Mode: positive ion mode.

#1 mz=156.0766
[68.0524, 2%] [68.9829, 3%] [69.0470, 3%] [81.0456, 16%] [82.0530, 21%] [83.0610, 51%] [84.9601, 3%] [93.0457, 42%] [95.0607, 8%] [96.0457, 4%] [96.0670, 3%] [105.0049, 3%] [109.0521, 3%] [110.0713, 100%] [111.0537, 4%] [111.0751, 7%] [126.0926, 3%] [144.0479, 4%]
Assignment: The ion is C6H10N3O2+. May be an in-source fragment. Eluted at 0.2 min.
Annotated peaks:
110.0713 = C5H8N3+
95.0607 = C5H7N2+
93.0457 = C5H5N2+
83.0610 = C4H7N2+
81.0456 = C4H5N2+

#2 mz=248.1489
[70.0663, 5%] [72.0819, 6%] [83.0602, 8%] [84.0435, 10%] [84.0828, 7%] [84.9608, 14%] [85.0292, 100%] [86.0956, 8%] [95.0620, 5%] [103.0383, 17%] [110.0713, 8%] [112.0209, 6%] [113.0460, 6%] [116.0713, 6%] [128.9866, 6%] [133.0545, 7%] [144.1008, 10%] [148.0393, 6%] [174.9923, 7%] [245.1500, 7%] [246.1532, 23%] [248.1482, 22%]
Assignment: Fragments are those of a acylcarnitine. Mass fits CAR 4:0;O, C11H21NO5, as [M+H]+. Only the carbons, unsaturation and extra oxygens of the chain are known. Eluted at 0.6 min.
Annotated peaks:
248.1482 = C11H22NO5+ precursor
116.0713 = C5H10NO2+
103.0383 = C4H7O3+
86.0956 = C5H12N+
85.0292 = C4H5O2+
84.0435 = C4H6NO+

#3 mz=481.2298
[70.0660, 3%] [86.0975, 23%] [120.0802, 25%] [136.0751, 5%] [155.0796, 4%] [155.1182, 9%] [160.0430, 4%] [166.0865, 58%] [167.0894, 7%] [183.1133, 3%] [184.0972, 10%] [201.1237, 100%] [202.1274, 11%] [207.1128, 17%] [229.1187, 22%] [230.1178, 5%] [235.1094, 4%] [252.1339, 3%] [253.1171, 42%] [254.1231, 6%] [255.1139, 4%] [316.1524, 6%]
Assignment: Likely formula C22H32N4O8 ([M+H]+, ion C22H33N4O8+). Class: Polypeptides. Eluted at 3.8 min.
Annotated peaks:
230.1178 = C14H16NO2+
229.1187 = C10H17N2O4+
207.1128 = C11H15N2O2+
201.1237 = C9H17N2O3+
184.0972 = C9H14NO3+
166.0865 = C9H12NO2+
155.1182 = C8H15N2O+
136.0751 = C8H10NO+
120.0802 = C8H10N+
Ranked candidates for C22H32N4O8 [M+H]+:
CC(C)CC(NC(=O)C(N)CC(=O)O)C(=O)NC(CO)C(=O)NC(Cc1ccccc1)C(=O)O (in silico) (8%)
CCC(C)C(NC(=O)C(N)CC(=O)O)C(=O)NC(CO)C(=O)NC(Cc1ccccc1)C(=O)O (in silico) (6%)
none of these (86%)

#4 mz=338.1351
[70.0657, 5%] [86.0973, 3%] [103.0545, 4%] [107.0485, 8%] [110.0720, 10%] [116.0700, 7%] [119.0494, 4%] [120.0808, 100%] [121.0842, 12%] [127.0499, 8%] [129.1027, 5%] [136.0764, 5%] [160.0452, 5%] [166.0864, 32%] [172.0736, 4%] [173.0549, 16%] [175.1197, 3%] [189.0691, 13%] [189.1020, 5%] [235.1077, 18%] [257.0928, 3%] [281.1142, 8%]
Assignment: Likely formula C15H19N3O6 ([M+H]+, ion C15H20N3O6+). Eluted at 3.1 min.
Annotated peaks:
281.1142 = C13H17N2O5+
235.1077 = C12H15N2O3+
189.1020 = C11H13N2O+
173.0549 = C6H9N2O4+
166.0864 = C9H12NO2+
136.0764 = C8H10NO+
129.1027 = C6H13N2O+
127.0499 = C5H7N2O2+
120.0808 = C8H10N+
116.0700 = C5H10NO2+
110.0720 = C5H8N3+
107.0485 = C7H7O+
103.0545 = C8H7+
70.0657 = C4H8N+
Ranked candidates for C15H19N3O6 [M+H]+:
Gly-Asp-Phe, NCC(=O)NC(CC(=O)O)C(=O)NC(Cc1ccccc1)C(=O)O (54%)
none of these (46%)

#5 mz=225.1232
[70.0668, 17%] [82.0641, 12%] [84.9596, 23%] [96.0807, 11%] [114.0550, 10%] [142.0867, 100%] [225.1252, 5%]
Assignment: Likely formula C11H16N2O3 ([M+H]+, ion C11H17N2O3+). Eluted at 0.9 min.
Annotated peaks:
225.1252 = C11H17N2O3+ precursor
142.0867 = C7H12NO2+
114.0550 = C5H8NO2+
96.0807 = C6H10N+

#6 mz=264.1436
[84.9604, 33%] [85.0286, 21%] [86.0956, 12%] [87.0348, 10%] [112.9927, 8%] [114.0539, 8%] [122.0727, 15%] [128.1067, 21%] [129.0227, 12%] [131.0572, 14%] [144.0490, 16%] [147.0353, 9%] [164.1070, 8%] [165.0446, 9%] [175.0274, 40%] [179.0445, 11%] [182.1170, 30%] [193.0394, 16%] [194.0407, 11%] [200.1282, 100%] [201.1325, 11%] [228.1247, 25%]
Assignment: Likely formula C11H21NO6 ([M+H]+, ion C11H22NO6+). Eluted at 0.7 min.
Annotated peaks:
200.1282 = C10H18NO3+
182.1170 = C10H16NO2+
164.1070 = C10H14NO+
128.1067 = C7H14NO+
122.0727 = C8H10O+•
86.0956 = C5H12N+
85.0286 = C4H5O2+
Ranked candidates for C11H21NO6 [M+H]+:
CC(C)CC(NCC(=O)C(O)C(O)CO)C(=O)O (20%)
CC(C)CC(NCC1(O)OCC(O)C1O)C(=O)O (in silico) (7%)
none of these (73%)

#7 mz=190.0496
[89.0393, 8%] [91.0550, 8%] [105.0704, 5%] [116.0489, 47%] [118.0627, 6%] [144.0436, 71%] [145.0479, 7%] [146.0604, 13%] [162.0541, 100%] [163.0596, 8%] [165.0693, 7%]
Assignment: The ion is C10H8NO3+. Another ion of the same compound would help confirm this. Eluted at 3.2 min.
Annotated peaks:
162.0541 = C9H8NO2+
146.0604 = C9H8NO+
144.0436 = C9H6NO+
116.0489 = C8H6N+
91.0550 = C7H7+
89.0393 = C7H5+

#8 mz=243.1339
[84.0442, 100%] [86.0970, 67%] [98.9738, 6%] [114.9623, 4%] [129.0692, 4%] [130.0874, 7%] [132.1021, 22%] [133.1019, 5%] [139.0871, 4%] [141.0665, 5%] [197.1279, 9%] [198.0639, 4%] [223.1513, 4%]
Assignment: The ion is C11H19N2O4+. Class: Carboxylic acids and derivatives. Eluted at 3.5 min.
Annotated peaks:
197.1279 = C10H17N2O2+
141.0665 = C6H9N2O2+
133.1019 = C10H13+
132.1021 = C6H14NO2+
86.0970 = C5H12N+
84.0442 = C4H6NO+

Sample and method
Sample origin: Acinonyx jubatus
Acquired on: maXis
Health: healthy
Material: feces
Treatment: original diet (Special Beef)
Method: C18 positive ESI maXis
Data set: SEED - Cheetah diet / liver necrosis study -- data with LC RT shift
